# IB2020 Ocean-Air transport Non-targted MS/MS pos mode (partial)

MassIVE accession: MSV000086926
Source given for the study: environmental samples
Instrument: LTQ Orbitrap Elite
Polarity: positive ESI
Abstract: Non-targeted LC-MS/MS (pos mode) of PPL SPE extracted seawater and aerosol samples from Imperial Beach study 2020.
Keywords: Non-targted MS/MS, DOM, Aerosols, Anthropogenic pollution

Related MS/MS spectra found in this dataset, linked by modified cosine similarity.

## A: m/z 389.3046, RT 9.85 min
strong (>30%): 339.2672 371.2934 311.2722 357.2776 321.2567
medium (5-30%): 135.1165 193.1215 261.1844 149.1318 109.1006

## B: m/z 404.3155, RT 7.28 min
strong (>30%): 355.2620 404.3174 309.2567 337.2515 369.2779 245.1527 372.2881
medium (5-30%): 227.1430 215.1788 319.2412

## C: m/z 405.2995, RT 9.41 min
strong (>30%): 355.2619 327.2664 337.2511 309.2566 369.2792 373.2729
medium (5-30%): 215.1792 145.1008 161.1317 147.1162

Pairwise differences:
C vs B: delta m/z 0.9840, +O -HN
C vs A: delta m/z 15.9948, +O

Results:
C: [M+H]+ of C25H40O4. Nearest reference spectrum methyl (3alpha)-3-hydroxy-12-oxocholan-24-oate, COC(=O)CCC(C)C1CCC2C3CCC4CC(O)CCC4(C)C3CC(=O)C12C; the fit is partial, so an isomer is as likely. Belongs to Lipids and lipid-like molecules > Steroids and steroid derivatives.
B: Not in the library, but it fragments like methyl (3alpha)-3-hydroxy-12-oxocholan-24-oate (COC(=O)CCC(C)C1CCC2C3CCC4CC(O)CCC4(C)C3CC(=O)C12C) offset by -0.9840 = +HN -O. Ion C25H42NO3+, neutral C25H41NO3. The link is tentative.
A: Ion formula C25H41O3+; adduct and structure open. Likely class: Steroids and steroid derivatives.
